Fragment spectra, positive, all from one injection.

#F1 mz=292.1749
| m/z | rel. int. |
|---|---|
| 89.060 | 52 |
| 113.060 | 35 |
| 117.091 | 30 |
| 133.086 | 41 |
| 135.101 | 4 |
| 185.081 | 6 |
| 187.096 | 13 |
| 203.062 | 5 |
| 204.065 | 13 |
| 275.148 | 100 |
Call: Ion formula C13H26NO6+; adduct and structure open. Confidence 0.94. Eluted at 178 s.
Fragment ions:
  275.148 C13H23O6+ (loss of NH3)
  187.096 C9H15O4+ (loss of C4H11NO2)
  135.101 C6H15O3+ (loss of C7H11NO3)
  133.086 C6H13O3+ (loss of C7H13NO3)
  117.091 C6H13O2+ (loss of C7H13NO4)
  113.060 C6H9O2+ (loss of C7H17NO4)
  89.060 C4H9O2+

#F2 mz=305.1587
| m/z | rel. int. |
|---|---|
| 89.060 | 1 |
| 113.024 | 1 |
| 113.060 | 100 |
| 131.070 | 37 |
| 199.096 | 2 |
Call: Likely formula C14H24O7 ([M+H]+, ion C14H25O7+). Confidence 0.77. Eluted at 176 s.
Fragment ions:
  131.070 C6H11O3+ (loss of C8H14O4)
  113.060 C6H9O2+ (loss of C8H16O5)

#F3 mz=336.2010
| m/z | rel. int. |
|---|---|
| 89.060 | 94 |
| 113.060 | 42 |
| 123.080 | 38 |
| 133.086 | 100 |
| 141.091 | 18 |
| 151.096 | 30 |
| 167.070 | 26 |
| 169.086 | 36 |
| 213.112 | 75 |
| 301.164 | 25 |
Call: Likely formula C15H26O7 ([M+NH4]+, ion C15H30NO7+). Confidence 0.96. Eluted at 175 s.
Fragment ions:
  301.164 C15H25O6+ (loss of H2O + NH3)
  169.086 C9H13O3+ (loss of C6H17NO4)
  167.070 C9H11O3+ (loss of C6H19NO4)
  151.096 C6H15O4+ (loss of C9H15NO3)
  141.091 C8H13O2+ (loss of C7H17NO5)
  133.086 C6H13O3+
  123.080 C8H11O+
  113.060 C6H9O2+
  89.060 C4H9O2+

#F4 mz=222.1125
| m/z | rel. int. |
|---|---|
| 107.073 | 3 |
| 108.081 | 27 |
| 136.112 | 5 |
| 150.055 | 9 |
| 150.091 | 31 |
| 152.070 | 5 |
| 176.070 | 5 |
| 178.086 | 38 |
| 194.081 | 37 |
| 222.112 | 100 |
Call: Likely formula C12H15NO3 ([M+H]+, ion C12H16NO3+). Class: Benzene and substituted derivatives. Confidence 0.96. Eluted at 190 s.
Possible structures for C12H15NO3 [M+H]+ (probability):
  0.08 ethyl 4-[acetyl(methyl)amino]benzoate, CCOC(=O)c1ccc(N(C)C(C)=O)cc1
  0.05 ethyl 4-acetamido-3-methylbenzoate, CCOC(=O)c1ccc(NC(C)=O)c(C)c1
  0.87 something else
Fragment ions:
  222.112 precursor
  194.081 C10H12NO3+ (loss of C2H4)
  178.086 C10H12NO2+ (loss of C2H4O)
  176.070 C10H10NO2+ (loss of C2H6O)
  152.070 C8H10NO2+ (loss of C4H6O)
  150.091 C9H12NO+ (loss of C3H4O2)
  150.055 C8H8NO2+ (loss of C4H8O)
  136.112 C9H14N+ (loss of C3H2O3)
  108.081 C7H10N+ (loss of C5H6O3)

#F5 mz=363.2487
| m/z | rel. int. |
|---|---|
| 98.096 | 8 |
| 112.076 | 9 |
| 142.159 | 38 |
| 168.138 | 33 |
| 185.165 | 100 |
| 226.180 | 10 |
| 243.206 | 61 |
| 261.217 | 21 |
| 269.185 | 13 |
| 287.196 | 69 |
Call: Likely formula C17H34N2O6 ([M+H]+, ion C17H35N2O6+). Confidence 0.98. Eluted at 184 s.
Possible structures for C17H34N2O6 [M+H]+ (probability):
  0.15 O=C(NCCCCCCCCCNC(=O)OCCCO)OCCCO (in silico)
  0.85 something else
Fragment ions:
  287.196 C14H27N2O4+ (loss of C3H8O2)
  269.185 C14H25N2O3+ (loss of C3H10O3)
  261.217 C13H29N2O3+ (loss of C4H6O3)
  243.206 C13H27N2O2+ (loss of C4H8O4)
  226.180 C13H24NO2+ (loss of C4H11NO4)
  185.165 C10H21N2O+ (loss of C7H14O5)
  168.138 C10H18NO+ (loss of C7H17NO5)
  142.159 C9H20N+
  112.076 C6H10NO+
  98.096 C6H12N+

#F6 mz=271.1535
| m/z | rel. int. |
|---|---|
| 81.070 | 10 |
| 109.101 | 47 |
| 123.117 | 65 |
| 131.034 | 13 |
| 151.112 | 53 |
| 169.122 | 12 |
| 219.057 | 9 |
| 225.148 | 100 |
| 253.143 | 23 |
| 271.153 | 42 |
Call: Ion formula C14H23O5+; adduct and structure open. Confidence 0.99. Eluted at 183 s.
Fragment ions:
  271.153 precursor
  253.143 C14H21O4+ (loss of H2O)
  225.148 C13H21O3+ (loss of CH2O2)
  169.122 C10H17O2+ (loss of C4H6O3)
  151.112 C10H15O+ (loss of C4H8O4)
  131.034 C5H7O4+ (loss of C9H16O)
  123.117 C9H15+ (loss of C5H8O5)
  109.101 C8H13+ (loss of C6H10O5)
  81.070 C6H9+ (loss of C8H14O5)

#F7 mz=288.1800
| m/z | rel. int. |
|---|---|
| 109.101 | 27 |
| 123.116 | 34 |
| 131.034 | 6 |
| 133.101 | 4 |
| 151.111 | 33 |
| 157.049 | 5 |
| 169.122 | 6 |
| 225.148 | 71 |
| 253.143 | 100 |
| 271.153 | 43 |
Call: Likely formula C14H22O5 ([M+NH4]+, ion C14H26NO5+). Confidence 0.99. Eluted at 185 s.
Fragment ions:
  271.153 C14H23O5+ (loss of NH3)
  253.143 C14H21O4+ (loss of H2O + NH3)
  225.148 C13H21O3+ (loss of CH5NO2)
  169.122 C10H17O2+ (loss of C4H9NO3)
  157.049 C7H9O4+ (loss of C7H17NO)
  151.111 C10H15O+ (loss of C4H11NO4)
  133.101 C10H13+ (loss of C4H13NO5)
  131.034 C5H7O4+ (loss of C9H19NO)
  123.116 C9H15+ (loss of C5H11NO5)
  109.101 C8H13+ (loss of C6H13NO5)

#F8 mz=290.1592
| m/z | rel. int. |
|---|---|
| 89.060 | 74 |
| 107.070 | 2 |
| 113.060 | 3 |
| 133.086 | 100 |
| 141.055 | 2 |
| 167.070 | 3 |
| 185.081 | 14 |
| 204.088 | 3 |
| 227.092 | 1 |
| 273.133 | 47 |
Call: Ion formula C13H24NO6+; adduct and structure open. Confidence 0.97. Eluted at 179 s.
Fragment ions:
  273.133 C13H21O6+ (loss of NH3)
  185.081 C9H13O4+ (loss of C4H11NO2)
  133.086 C6H13O3+ (loss of C7H11NO3)
  89.060 C4H9O2+

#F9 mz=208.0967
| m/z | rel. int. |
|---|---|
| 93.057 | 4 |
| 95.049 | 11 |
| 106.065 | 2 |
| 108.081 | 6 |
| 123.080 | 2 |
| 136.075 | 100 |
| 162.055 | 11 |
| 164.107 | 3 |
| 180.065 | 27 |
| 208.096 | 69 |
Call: Likely formula C11H13NO3 ([M+H]+, ion C11H14NO3+). Confidence 0.73. Eluted at 190 s.
Possible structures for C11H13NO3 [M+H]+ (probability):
  0.29 ethyl 4-[formyl(methyl)amino]benzoate, CCOC(=O)c1ccc(N(C)C=O)cc1
  0.04 ethyl N-(4-formylphenyl)-N-methylcarbamate, CCOC(=O)N(C)c1ccc(C=O)cc1
  0.67 something else
Fragment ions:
  208.096 precursor
  180.065 C9H10NO3+ (loss of C2H4)
  162.055 C9H8NO2+ (loss of C2H6O)
  136.075 C8H10NO+ (loss of C3H4O2)
  108.081 C7H10N+ (loss of C4H4O3)
  95.049 C6H7O+ (loss of C5H7NO2)

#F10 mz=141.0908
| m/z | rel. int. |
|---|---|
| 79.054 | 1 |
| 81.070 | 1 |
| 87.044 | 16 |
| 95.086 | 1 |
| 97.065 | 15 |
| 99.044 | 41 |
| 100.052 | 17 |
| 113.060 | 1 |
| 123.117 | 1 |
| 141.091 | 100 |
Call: Ion formula C8H13O2+; adduct and structure open. Confidence 0.93. Eluted at 175 s.
Fragment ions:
  141.091 precursor
  99.044 C5H7O2+ (loss of C3H6)
  97.065 C6H9O+ (loss of C2H4O)
  87.044 C4H7O2+ (loss of C4H6)

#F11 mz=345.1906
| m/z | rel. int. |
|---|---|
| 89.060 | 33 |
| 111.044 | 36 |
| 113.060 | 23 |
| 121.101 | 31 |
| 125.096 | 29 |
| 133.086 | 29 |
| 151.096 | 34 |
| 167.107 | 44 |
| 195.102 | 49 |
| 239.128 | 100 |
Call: Ion formula C17H29O7+; adduct and structure open. Confidence 0.97. Eluted at 188 s.
Fragment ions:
  239.128 C13H19O4+ (loss of C4H10O3)
  195.102 C11H15O3+ (loss of C6H14O4)
  167.107 C10H15O2+ (loss of C7H14O5)
  151.096 C6H15O4+ (loss of C11H14O3)
  133.086 C6H13O3+
  125.096 C8H13O+
  121.101 C9H13+
  113.060 C6H9O2+
  111.044 C6H7O2+
  89.060 C4H9O2+

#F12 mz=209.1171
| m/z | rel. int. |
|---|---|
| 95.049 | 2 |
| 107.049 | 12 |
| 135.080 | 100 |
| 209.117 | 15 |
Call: Ion formula C12H17O3+; adduct and structure open. Confidence 0.99. Eluted at 174 s.
Fragment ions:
  209.117 precursor
  135.080 C9H11O+ (loss of C3H6O2)
  107.049 C7H7O+ (loss of C5H10O2)

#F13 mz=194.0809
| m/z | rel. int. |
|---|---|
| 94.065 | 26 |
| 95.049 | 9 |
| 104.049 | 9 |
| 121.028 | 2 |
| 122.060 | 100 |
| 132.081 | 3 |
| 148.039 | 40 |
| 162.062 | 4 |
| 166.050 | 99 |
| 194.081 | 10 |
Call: Likely formula C10H11NO3 ([M+H]+, ion C10H12NO3+). Class: Benzene and substituted derivatives. Confidence 0.92. Eluted at 175 s.
Fragment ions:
  194.081 precursor
  166.050 C8H8NO3+ (loss of C2H4)
  148.039 C8H6NO2+ (loss of C2H6O)
  122.060 C7H8NO+ (loss of C3H4O2)
  104.049 C7H6N+ (loss of C3H6O3)
  95.049 C6H7O+ (loss of C4H5NO2)
  94.065 C6H8N+ (loss of C4H4O3)

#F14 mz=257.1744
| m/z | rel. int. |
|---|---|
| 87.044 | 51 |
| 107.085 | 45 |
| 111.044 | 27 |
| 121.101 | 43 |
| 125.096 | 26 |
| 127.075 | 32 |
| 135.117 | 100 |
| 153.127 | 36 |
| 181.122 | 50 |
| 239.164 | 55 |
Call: Ion formula C14H25O4+; adduct and structure open. Confidence 0.99. Eluted at 188 s.
Fragment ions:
  239.164 C14H23O3+ (loss of H2O)
  181.122 C11H17O2+ (loss of C3H8O2)
  153.127 C10H17O+ (loss of C4H8O3)
  135.117 C10H15+ (loss of C4H10O4)
  127.075 C7H11O2+ (loss of C7H14O2)
  125.096 C8H13O+ (loss of C6H12O3)
  121.101 C9H13+ (loss of C5H12O4)
  111.044 C6H7O2+ (loss of C8H18O2)
  107.085 C8H11+ (loss of C6H14O4)
  87.044 C4H7O2+ (loss of C10H18O2)

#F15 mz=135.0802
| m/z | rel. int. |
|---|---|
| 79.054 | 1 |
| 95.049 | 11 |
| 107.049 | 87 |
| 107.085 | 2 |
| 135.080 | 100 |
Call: Ion formula C9H11O+; adduct and structure open. Confidence 1.00. Eluted at 187 s.
Fragment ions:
  135.080 precursor
  107.049 C7H7O+ (loss of C2H4)
  95.049 C6H7O+ (loss of C3H4)

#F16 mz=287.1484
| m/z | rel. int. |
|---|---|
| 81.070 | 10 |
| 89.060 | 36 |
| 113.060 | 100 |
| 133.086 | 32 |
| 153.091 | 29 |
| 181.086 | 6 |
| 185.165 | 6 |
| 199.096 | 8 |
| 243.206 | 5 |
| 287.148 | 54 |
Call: Ion formula C14H23O6+; adduct and structure open. Another ion of the same compound would help confirm this. Confidence 0.97. Eluted at 182 s.
Fragment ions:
  287.148 precursor
  199.096 C10H15O4+ (loss of C4H8O2)
  181.086 C10H13O3+ (loss of C4H10O3)
  153.091 C9H13O2+ (loss of C5H10O4)
  133.086 C6H13O3+ (loss of C8H10O3)
  113.060 C6H9O2+ (loss of C8H14O4)
  89.060 C4H9O2+ (loss of C10H14O4)
  81.070 C6H9+

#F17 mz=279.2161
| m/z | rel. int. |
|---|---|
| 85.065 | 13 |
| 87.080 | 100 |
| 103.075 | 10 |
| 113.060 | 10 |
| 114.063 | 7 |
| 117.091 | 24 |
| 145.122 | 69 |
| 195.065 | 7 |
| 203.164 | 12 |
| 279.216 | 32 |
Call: Likely formula C14H30O5 ([M+H]+, ion C14H31O5+). Class: Organooxygen compounds. Confidence 0.96. Eluted at 183 s.
Fragment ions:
  279.216 precursor
  203.164 C11H23O3+ (loss of C3H8O2)
  145.122 C8H17O2+ (loss of C6H14O3)
  117.091 C6H13O2+ (loss of C8H18O3)
  113.060 C6H9O2+ (loss of C8H22O3)
  103.075 C5H11O2+ (loss of C9H20O3)
  87.080 C5H11O+ (loss of C9H20O4)
  85.065 C5H9O+ (loss of C9H22O4)

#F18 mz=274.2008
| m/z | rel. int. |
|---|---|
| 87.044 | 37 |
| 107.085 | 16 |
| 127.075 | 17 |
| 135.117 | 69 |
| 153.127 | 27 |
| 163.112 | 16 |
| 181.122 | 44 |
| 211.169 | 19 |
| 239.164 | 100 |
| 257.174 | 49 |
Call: Ion formula C14H28NO4+; adduct and structure open. Confidence 1.00. Eluted at 187 s.
Fragment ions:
  257.174 C14H25O4+ (loss of NH3)
  239.164 C14H23O3+ (loss of H2O + NH3)
  211.169 C13H23O2+ (loss of CH5NO2)
  181.122 C11H17O2+ (loss of C3H11NO2)
  163.112 C11H15O+ (loss of C3H13NO3)
  153.127 C10H17O+ (loss of C4H11NO3)
  135.117 C10H15+ (loss of C4H13NO4)
  127.075 C7H11O2+ (loss of C7H17NO2)
  107.085 C8H11+ (loss of C6H17NO4)
  87.044 C4H7O2+ (loss of C10H21NO2)

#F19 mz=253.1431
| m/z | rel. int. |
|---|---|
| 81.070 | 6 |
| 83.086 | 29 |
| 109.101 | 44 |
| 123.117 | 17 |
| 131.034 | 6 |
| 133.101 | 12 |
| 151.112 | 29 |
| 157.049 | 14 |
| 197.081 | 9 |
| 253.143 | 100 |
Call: Ion formula C14H21O4+; adduct and structure open. Confidence 0.99. Eluted at 186 s.
Fragment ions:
  253.143 precursor
  197.081 C10H13O4+ (loss of C4H8)
  157.049 C7H9O4+ (loss of C7H12)
  151.112 C10H15O+ (loss of C4H6O3)
  133.101 C10H13+ (loss of C4H8O4)
  131.034 C5H7O4+ (loss of C9H14)
  123.117 C9H15+ (loss of C5H6O4)
  109.101 C8H13+ (loss of C6H8O4)
  83.086 C6H11+ (loss of C8H10O4)
  81.070 C6H9+ (loss of C8H12O4)

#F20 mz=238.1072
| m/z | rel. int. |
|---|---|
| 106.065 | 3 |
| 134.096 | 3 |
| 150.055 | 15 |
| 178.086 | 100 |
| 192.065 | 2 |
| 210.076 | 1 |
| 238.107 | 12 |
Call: Ion formula C12H16NO4+; adduct and structure open. Confidence 1.00. Eluted at 191 s.
Fragment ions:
  238.107 precursor
  178.086 C10H12NO2+ (loss of C2H4O2)
  150.055 C8H8NO2+ (loss of C4H8O2)

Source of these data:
Source: Homo sapiens
Acquired on: Q Exactive
Preparation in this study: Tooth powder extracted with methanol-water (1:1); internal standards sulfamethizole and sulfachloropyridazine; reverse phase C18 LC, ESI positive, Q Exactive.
Sample metadata: material: tooth powder; method: C18 reverse phase, ESI positive, Q Exactive; extract: methanol-water (1:1); clinical group: no disease reported
Study: phase2 1000 teeth
Keywords: Teeth, Stains
